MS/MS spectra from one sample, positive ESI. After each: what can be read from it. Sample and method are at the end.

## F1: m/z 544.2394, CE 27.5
93.0705 / 41 C7H9+, 105.0703 / 82 C8H9+, 107.0860 / 83 C8H11+, 121.1014 / 31 C9H13+, 145.1013 / 46 C11H13+, 157.0497 / 31 C7H9O4+, 163.1119 / 100 C11H15O+, 191.1068 / 80 C12H15O2+,
209.1171 / 38 C12H17O3+, 227.1279 / 37 C12H19O4+
Best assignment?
Likely formula C25H34O12 ([M+NH4]+, ion C25H38NO12+). Estimated probability 0.99.

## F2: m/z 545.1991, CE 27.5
69.0342 / 1 C4H5O+, 81.0341 / 1 C5H5O+, 93.0704 / 1 C7H9+, 217.0482 / 1 C10H10NaO4+, 351.1409 / 4 C16H24NaO7+, 527.1892 / 5 C26H32NaO10+ (H2O lost), 545.1995 / 100 C26H34NaO11+ (precursor)
What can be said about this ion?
Composition C26H34NaO11+; not identified further. Estimated probability 0.94.

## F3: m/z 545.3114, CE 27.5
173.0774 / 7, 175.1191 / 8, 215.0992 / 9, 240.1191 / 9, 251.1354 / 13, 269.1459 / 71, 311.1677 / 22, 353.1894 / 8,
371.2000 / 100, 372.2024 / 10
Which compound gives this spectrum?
No annotation.

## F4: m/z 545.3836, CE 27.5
55.0551 / 45 C4H7+, 67.0551 / 76 C5H7+, 79.0549 / 55 C6H7+, 81.0706 / 78 C6H9+, 91.0548 / 48 C7H7+, 93.0705 / 49 C7H9+, 95.0861 / 46 C7H11+, 107.0860 / 38 C8H11+,
527.3737 / 57 C33H51O5+ (H2O lost), 545.3837 / 100 C33H53O6+ (precursor)
What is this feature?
Composition C33H53O6+; not identified further. Estimated probability 0.94.

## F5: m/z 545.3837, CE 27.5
67.0551 / 69 C5H7+, 79.0550 / 60 C6H7+, 81.0706 / 86 C6H9+, 91.0548 / 45 C7H7+, 93.0704 / 73 C7H9+, 95.0861 / 45 C7H11+, 107.0860 / 40 C8H11+, 179.1432 / 100 C12H19O+,
277.2161 / 59 C18H29O2+, 545.3838 / 55 C33H53O6+ (precursor)
What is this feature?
Composition C33H53O6+; not identified further. Estimated probability 0.91.

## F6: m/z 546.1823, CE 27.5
97.0290 / 9 C5H5O2+, 119.0494 / 15 C8H7O+, 137.0598 / 44 C8H9O2+, 143.0340 / 7 C6H7O4+, 147.0442 / 26 C9H7O2+, 153.0184 / 100 C7H5O4+, 171.0287 / 15 C7H7O5+, 179.0709 / 15 C10H11O3+,
297.0607 / 10 C13H13O8+, 315.0716 / 15 C13H15O9+
Best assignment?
Composition C23H32NO14+; not identified further. Estimated probability 1.00.

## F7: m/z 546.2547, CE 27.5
93.0706 / 55 C7H9+, 107.0861 / 60 C8H11+, 121.1016 / 38 C9H13+, 127.0394 / 39 C6H7O3+, 163.1119 / 90 C11H15O+, 169.0862 / 58 C9H13O3+, 191.1068 / 62 C12H15O2+, 209.1174 / 50 C12H17O3+,
227.1278 / 100 C12H19O4+, 353.1605 / 39 C18H25O7+
Which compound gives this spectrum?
Likely formula C25H36O12 ([M+NH4]+, ion C25H40NO12+). Estimated probability 0.99.

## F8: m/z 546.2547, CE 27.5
93.0706 / 55 C7H9+, 107.0861 / 60 C8H11+, 121.1016 / 38 C9H13+, 127.0394 / 39 C6H7O3+, 163.1119 / 90 C11H15O+, 169.0862 / 58 C9H13O3+, 191.1068 / 62 C12H15O2+, 209.1174 / 50 C12H17O3+,
227.1278 / 100 C12H19O4+, 353.1605 / 39 C18H25O7+
Best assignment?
Likely formula C25H36O12 ([M+NH4]+, ion C25H40NO12+). Estimated probability 0.99.

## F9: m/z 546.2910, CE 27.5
57.0344 / 27 C3H5O+, 69.0343 / 89 C4H5O+, 85.0291 / 68 C4H5O2+, 87.0447 / 62 C4H7O2+, 97.0289 / 68 C5H5O2+, 115.0393 / 94 C5H7O3+, 133.0497 / 100 C5H9O4+, 137.0598 / 41 C8H9O2+,
150.0763 / 23 C5H12NO4+, 151.0755 / 69 C9H11O2+
What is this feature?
Composition C26H44NO11+; not identified further. Estimated probability 0.99.

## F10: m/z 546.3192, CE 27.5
67.0551 / 13 C5H7+, 81.0706 / 19 C6H9+, 93.0705 / 12 C7H9+, 95.0862 / 12 C7H11+, 107.0860 / 11 C8H11+, 119.0859 / 12 C9H11+, 123.0808 / 18 C8H11O+, 179.1432 / 29 C12H19O+,
331.2630 / 14 C22H35O2+, 405.3001 / 100 C25H41O4+
Identity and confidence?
Composition C27H49NO8P+; not identified further. Class: Glycerophospholipids. Estimated probability 0.96.

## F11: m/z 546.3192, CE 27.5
69.0707 / 10 C5H9+, 81.0706 / 16 C6H9+, 93.0704 / 11 C7H9+, 95.0861 / 13 C7H11+, 107.0861 / 11 C8H11+, 119.0858 / 12 C9H11+, 123.0807 / 22 C8H11O+, 179.1432 / 27 C12H19O+,
331.2625 / 14, 405.3000 / 100 C25H41O4+
Best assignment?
Composition C27H49NO8P+; not identified further. Class: Glycerophospholipids. Estimated probability 0.96.

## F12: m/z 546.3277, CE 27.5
67.0551 / 100 C5H7+, 79.0550 / 56 C6H7+, 81.0706 / 98 C6H9+, 91.0549 / 40 C7H7+, 93.0705 / 67 C7H9+, 95.0861 / 71 C7H11+, 107.0859 / 50 C8H11+, 109.1017 / 36 C8H13+,
121.1014 / 38 C9H13+, 261.2216 / 85 C18H29O+
Identity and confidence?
Likely formula C27H44O10 ([M+NH4]+, ion C27H48NO10+). Class: Fatty Acyls. Estimated probability 0.99.
Structure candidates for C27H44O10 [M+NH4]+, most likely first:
CCC=CCC=CCC=CCCCCCCCC(=O)OCC(O)COC1OC(C(=O)O)C(O)C(O)C1O (in silico): 0.13
other: 0.87

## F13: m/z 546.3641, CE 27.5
67.0551 / 67 C5H7+, 79.0550 / 45 C6H7+, 81.0342 / 38 C5H5O+, 81.0706 / 100 C6H9+, 91.0549 / 60 C7H7+, 93.0704 / 33 C7H9+, 105.0702 / 35 C8H9+, 133.1015 / 31 C10H13+,
211.1333 / 32 C12H19O3+, 453.2847 / 63 C25H41O7+ (C3H11NO2 lost)
Which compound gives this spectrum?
Likely formula C28H48O9 ([M+NH4]+, ion C28H52NO9+). Estimated probability 0.98.

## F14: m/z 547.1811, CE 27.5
83.0498 / 19 C5H7O+, 251.0702 / 18 C16H11O3+, 265.0859 / 17 C17H13O3+, 266.0936 / 17 C17H14O3+•, 283.0961 / 27 C17H15O4+, 294.0885 / 21 C18H14O4+•, 337.1071 / 23 C20H17O5+, 341.1385 / 71 C20H21O5+,
369.1333 / 61 C21H21O6+, 547.1804 / 100 C27H31O12+ (precursor)
Best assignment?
Best ion formula, uncertain: C27H31O12+. Estimated probability 0.78.

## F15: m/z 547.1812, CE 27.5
251.0704 / 19 C16H11O3+, 265.0860 / 16 C17H13O3+, 266.0938 / 13 C17H14O3+•, 267.1015 / 14 C17H15O3+, 283.0964 / 25 C17H15O4+, 294.0886 / 24 C18H14O4+•, 337.1070 / 23 C20H17O5+, 341.1385 / 71 C20H21O5+,
369.1335 / 62 C21H21O6+, 547.1803 / 100 C27H31O12+ (precursor)
Annotation?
Best ion formula, uncertain: C27H31O12+. Estimated probability 0.78.

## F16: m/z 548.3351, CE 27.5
69.0707 / 9 C5H9+, 81.0706 / 11 C6H9+, 86.0971 / 8 C5H12N+, 95.0861 / 10 C7H11+, 107.0859 / 11 C8H11+, 123.0808 / 14 C8H11O+, 179.1431 / 19 C12H19O+, 184.0735 / 27 C5H15NO4P+,
333.2789 / 15 C22H37O2+, 407.3156 / 100 C25H43O4+
Best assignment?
Composition C27H51NO8P+; not identified further. Class: Glycerophospholipids. Estimated probability 1.00.

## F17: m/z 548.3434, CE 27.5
67.0551 / 83 C5H7+, 69.0707 / 30 C5H9+, 79.0549 / 28 C6H7+, 81.0706 / 100 C6H9+, 93.0705 / 27 C7H9+, 95.0861 / 83 C7H11+, 109.1016 / 34 C8H13+, 245.2269 / 50 C18H29+,
263.2372 / 54 C18H31O+, 337.2740 / 38 C21H37O3+
What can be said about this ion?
Likely formula C27H46O10 ([M+NH4]+, ion C27H50NO10+). Class: Fatty Acyls. Estimated probability 0.99.
Structure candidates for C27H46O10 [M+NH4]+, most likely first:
CCCCCC=CCC=CCCCCCCCC(=O)OCC(O)COC1OC(C(=O)O)C(O)C(O)C1O: 0.20
other: 0.80

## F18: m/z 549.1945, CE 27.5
69.0529 / 3, 96.0189 / 1, 169.0472 / 5 C6H10NaO4+, 178.0239 / 2 C7H7NaO4+•, 249.1100 / 3 C12H18NaO4+, 377.1588 / 2 C18H26NaO7+, 393.1515 / 6 C18H26NaO8+, 517.1663 / 2,
531.2945 / 1, 549.1941 / 100 C25H34NaO12+ (precursor)
Which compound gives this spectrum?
Likely formula C25H34O12 ([M+Na]+, ion C25H34NaO12+). Estimated probability 0.92.

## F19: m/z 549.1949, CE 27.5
96.0188 / 1, 169.0473 / 5 C6H10NaO4+, 178.0238 / 2 C7H7NaO4+•, 249.1097 / 3 C12H18NaO4+, 291.1210 / 1 C14H20NaO5+, 377.1565 / 2 C18H26NaO7+, 393.1516 / 4 C18H26NaO8+, 517.1689 / 2 C24H30NaO11+ (CH4O lost),
531.2933 / 1, 549.1939 / 100 C25H34NaO12+ (precursor)
Best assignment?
Likely formula C25H34O12 ([M+Na]+, ion C25H34NaO12+). Estimated probability 0.92.

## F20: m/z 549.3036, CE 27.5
69.0340 / 4 C4H5O+, 107.0859 / 3 C8H11+, 133.1014 / 2 C10H13+, 189.1641 / 4 C14H21+, 221.0422 / 10 C9H10NaO5+, 223.0582 / 2 C9H12NaO5+, 247.0579 / 3 C11H12NaO5+, 265.0684 / 31 C11H14NaO6+,
531.2933 / 14 C28H44NaO8+ (H2O lost), 549.3037 / 100 C28H46NaO9+ (precursor)
Best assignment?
Composition C28H46NaO9+; not identified further. Estimated probability 0.90.

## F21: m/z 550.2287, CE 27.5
85.0291 / 8 C4H5O2+, 93.0705 / 7 C7H9+, 117.0339 / 16 C8H5O+, 121.0651 / 41 C8H9O+, 145.0285 / 50 C9H5O2+, 177.0547 / 100 C10H9O3+, 219.0653 / 8 C12H11O4+, 251.0915 / 26 C13H15O5+,
314.1386 / 15 C18H20NO4+, 388.1755 / 74 C21H26NO6+
Annotation?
Likely formula C27H35NO11 ([M+H]+, ion C27H36NO11+). Class: Organooxygen compounds. Estimated probability 0.96.

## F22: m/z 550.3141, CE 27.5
60.0817 / 7 C3H10N+, 71.0738 / 3, 86.0971 / 31 C5H12N+, 98.9846 / 3, 104.1075 / 8 C5H14NO+, 125.0001 / 23 C2H6O4P+, 184.0735 / 100 C5H15NO4P+, 185.0770 / 1,
532.3042 / 1, 550.3129 / 3 C26H49NO9P+ (precursor)
What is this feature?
Composition C26H49NO9P+; not identified further. Class: Glycerophospholipids. Estimated probability 0.93.

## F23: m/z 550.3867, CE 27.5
60.0816 / 16 C3H10N+, 71.0736 / 7, 81.0705 / 2, 86.0970 / 46 C5H12N+, 98.9847 / 4, 104.1074 / 86 C5H14NO+, 125.0000 / 29 C2H6O4P+, 184.0734 / 100 C5H15NO4P+,
532.3748 / 7, 550.3854 / 23 C28H57NO7P+ (precursor)
Which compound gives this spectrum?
LPC 20:1, C28H56NO7P, [M+H]+; lysophosphatidylcholine by its class-specific fragments. Double-bond position and branching are not determined.

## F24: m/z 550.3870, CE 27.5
60.0817 / 6 C3H10N+, 71.0738 / 4, 86.0971 / 31 C5H12N+, 98.9846 / 4, 104.1075 / 3, 125.0001 / 22 C2H6O4P+, 184.0735 / 100 C5H15NO4P+, 185.0772 / 1,
256.2639 / 1, 550.3857 / 2 C28H57NO7P+ (precursor)
Identity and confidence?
LPC 20:1, C28H56NO7P, [M+H]+; lysophosphatidylcholine by its class-specific fragments. The chain is known only by its carbons and double bonds.

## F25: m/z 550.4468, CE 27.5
57.0708 / 8 C4H9+, 70.0660 / 13 C4H8N+, 88.0763 / 15 C4H10NO+, 102.0919 / 13 C5H12NO+, 203.1071 / 4 C13H15O2+, 219.1742 / 5 C15H23O+, 256.2636 / 100 C16H34NO+, 259.1694 / 16 C17H23O2+,
532.4361 / 20 C33H58NO4+ (H2O lost), 550.4468 / 9 C33H60NO5+ (precursor)
What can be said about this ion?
Likely formula C33H59NO5 ([M+H]+, ion C33H60NO5+). Estimated probability 0.85.

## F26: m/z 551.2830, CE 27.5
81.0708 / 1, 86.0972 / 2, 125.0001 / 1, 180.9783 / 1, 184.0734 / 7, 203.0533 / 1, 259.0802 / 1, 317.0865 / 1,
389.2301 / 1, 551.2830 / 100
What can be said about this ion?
Unknown.

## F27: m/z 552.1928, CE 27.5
53.0395 / 4, 79.0550 / 2, 85.0292 / 4, 95.0499 / 3, 105.0340 / 100 C7H5O+, 106.0371 / 2, 123.0443 / 4, 141.0184 / 3,
179.0704 / 30 C10H11O3+, 197.0811 / 40 C10H13O4+
Best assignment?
Likely formula C22H30O15 ([M+NH4]+, ion C22H34NO15+). Class: Organooxygen compounds. Estimated probability 0.99.

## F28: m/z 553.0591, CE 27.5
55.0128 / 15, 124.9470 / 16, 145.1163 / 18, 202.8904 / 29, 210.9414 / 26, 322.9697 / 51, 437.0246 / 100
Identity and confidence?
No confident match or formula.

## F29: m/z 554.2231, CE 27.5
85.0291 / 11 C4H5O2+, 129.0701 / 12 C10H9+, 157.0652 / 6 C11H9O+, 174.0677 / 24 C11H10O2+•, 175.0757 / 10 C11H11O2+, 187.0756 / 19 C12H11O2+, 189.0912 / 23 C12H13O2+, 215.0700 / 12 C13H11O3+,
233.0809 / 100 C13H13O4+, 251.0919 / 15
Which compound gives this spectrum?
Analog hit: Isolariciresinol 9'-O-glucoside | COc1cc(C2c3cc(O)c(OC)cc3CC(CO)C2COC2OC(CO)C(O)C(O)C2O)ccc1O | [M+NH4]+ | delta +13.9793 | +O -H2. That gives C26H32O12 ([M+NH4]+). The scaffold is a hypothesis.

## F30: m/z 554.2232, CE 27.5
137.0598 / 39 C8H9O2+, 163.0756 / 38 C10H11O2+, 174.0678 / 23 C11H10O2+•, 175.0755 / 97 C11H11O2+, 189.0911 / 32 C12H13O2+, 233.0809 / 100 C13H13O4+, 235.0966 / 42 C13H15O4+, 285.1116 / 22 C17H17O4+,
327.1220 / 25, 345.1330 / 23 C19H21O6+
Annotation?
Likely formula C26H32O12 ([M+NH4]+, ion C26H36NO12+). Estimated probability 0.99.

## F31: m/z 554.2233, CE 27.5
85.0292 / 10 C4H5O2+, 129.0701 / 19 C10H9+, 157.0650 / 7 C11H9O+, 174.0677 / 31 C11H10O2+•, 175.0754 / 13 C11H11O2+, 187.0756 / 20 C12H11O2+, 189.0911 / 24 C12H13O2+, 215.0701 / 14 C13H11O3+,
233.0810 / 100 C13H13O4+, 251.0919 / 13
What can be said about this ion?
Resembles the [M+NH4]+ spectrum of Isolariciresinol 9'-O-glucoside (COc1cc(C2c3cc(O)c(OC)cc3CC(CO)C2COC2OC(CO)C(O)C(O)C2O)ccc1O, m/z 540.2439); the precursor differs by +O -H2. Ion C26H36NO12+, neutral C26H32O12. Likely change: CH2 oxidized to a carbonyl. The link is tentative.

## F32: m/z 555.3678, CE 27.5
67.0551 / 44 C5H7+, 79.0549 / 63 C6H7+, 81.0705 / 100 C6H9+, 91.0548 / 44 C7H7+, 93.0704 / 37 C7H9+, 105.0703 / 36 C8H9+, 109.0652 / 42 C7H9O+, 119.0858 / 29 C9H11+,
275.2005 / 63 C18H27O2+, 555.3680 / 36 C34H51O6+ (precursor)
Annotation?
Composition C34H51O6+; not identified further. Estimated probability 0.98.

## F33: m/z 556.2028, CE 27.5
57.0344 / 2, 65.0394 / 2, 69.0343 / 7 C4H5O+, 85.0291 / 5 C4H5O2+, 87.0447 / 5 C4H7O2+, 91.0548 / 100 C7H7+, 97.0290 / 10 C5H5O2+, 115.0393 / 6 C5H7O3+,
133.0498 / 9 C5H9O4+, 245.0809 / 4
Best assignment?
Likely formula C25H30O13 ([M+NH4]+, ion C25H34NO13+). Estimated probability 0.97.
Structure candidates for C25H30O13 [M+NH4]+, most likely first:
O=C(OCc1ccccc1)c1cc(O)ccc1OC1OC(COC2OCC(O)C(O)C2O)C(O)C(O)C1O (in silico): 0.08
O=C(OCc1ccccc1)c1c(O)cccc1OC1OC(COC2OCC(O)C(O)C2O)C(O)C(O)C1O (in silico): 0.05
O=C(OCc1ccccc1)c1ccc(OC2OC(COC3OCC(O)C(O)C3O)C(O)C(O)C2O)cc1O: 0.04
other: 0.83

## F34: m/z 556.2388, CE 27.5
57.0344 / 31 C3H5O+, 103.0547 / 21 C8H7+, 131.0497 / 54 C9H7O+, 137.0598 / 51 C8H9O2+, 161.0598 / 19 C10H9O2+, 163.0755 / 100 C10H11O2+, 167.0708 / 20 C9H11O3+, 181.0863 / 25 C10H13O3+,
309.1126 / 15, 359.1487 / 15 C20H23O6+
What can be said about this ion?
Likely formula C26H34O12 ([M+NH4]+, ion C26H38NO12+). Estimated probability 0.99.

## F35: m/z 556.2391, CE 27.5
91.0548 / 22 C7H7+, 103.0547 / 32 C8H7+, 119.0495 / 30 C8H7O+, 131.0493 / 84 C9H7O+, 137.0598 / 100 C8H9O2+, 161.0599 / 49 C10H9O2+, 163.0755 / 45 C10H11O2+, 175.0755 / 56 C11H11O2+,
187.0756 / 31 C12H11O2+, 189.0913 / 16 C12H13O2+
What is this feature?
Composition C26H38NO12+; not identified further. Estimated probability 1.00.

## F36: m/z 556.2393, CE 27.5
137.0598 / 100 C8H9O2+, 160.0523 / 15 C10H8O2+•, 175.0755 / 68 C11H11O2+, 187.0755 / 52 C12H11O2+, 189.0907 / 14 C12H13O2+, 217.0864 / 19 C13H13O3+, 291.1007 / 18, 311.1274 / 16,
323.1279 / 35, 341.1386 / 53
What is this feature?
COc1cc(C(O)C2COC(c3ccc(OC4OC(CO)C(O)C(O)C4O)c(OC)c3)C2CO)ccc1O or a close isomer (C26H34O12, [M+NH4]+). Class: Lignan glycosides. Estimated probability 0.92.
Structure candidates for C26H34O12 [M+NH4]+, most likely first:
olivil 4-O-glucopyranoside, COc1cc(CC2(O)COC(c3ccc(OC4OC(CO)C(O)C(O)C4O)c(OC)c3)C2CO)ccc1O: 0.08
COc1cc(C(O)C2COC(c3ccc(OC4OC(CO)C(O)C(O)C4O)c(OC)c3)C2CO)ccc1O: 0.08
Olivil 4'-O-glucoside, COc1cc(C2OCC(O)(Cc3ccc(OC4OC(CO)C(O)C(O)C4O)c(OC)c3)C2CO)ccc1O: 0.06
COc1cc2c(cc1O)CC(O)(CO)C(CO)C2c1ccc(OC2OC(CO)C(O)C(O)C2O)c(OC)c1: 0.05
Tanegoside (Not validated), COc1cc(C2OCC(C(OC3OC(CO)C(O)C(O)C3O)c3ccc(O)c(OC)c3)C2CO)ccc1O: 0.04
other: 0.69

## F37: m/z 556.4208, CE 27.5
55.0551 / 26 C4H7+, 57.0708 / 59 C4H9+, 67.0551 / 25 C5H7+, 71.0863 / 35 C5H11+, 81.0706 / 32 C6H9+, 95.0860 / 30 C7H11+, 283.1538 / 98 C15H23O5+, 283.2630 / 37 C18H35O2+,
313.2733 / 100 C19H37O3+, 521.3839 / 54 C31H53O6+ (H2O + NH3 lost)
Which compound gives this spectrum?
Composition C31H58NO7+; not identified further. Class: Glycerolipids. Estimated probability 0.99.

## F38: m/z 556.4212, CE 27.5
57.0708 / 66 C4H9+, 95.0862 / 59 C7H11+, 135.1169 / 45 C10H15+, 163.1121 / 60 C11H15O+, 227.1279 / 76 C12H19O4+, 283.1541 / 66 C15H23O5+, 283.2632 / 85 C18H35O2+, 300.2903 / 51 C18H38NO2+,
313.2738 / 100 C19H37O3+, 521.3842 / 74 C31H53O6+ (H2O + NH3 lost)
Best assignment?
Composition C31H58NO7+; not identified further. Class: Glycerolipids. Estimated probability 0.99.

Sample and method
Study organism: Persicaria chinensis
Mass spectrometer: Q Exactive
Study: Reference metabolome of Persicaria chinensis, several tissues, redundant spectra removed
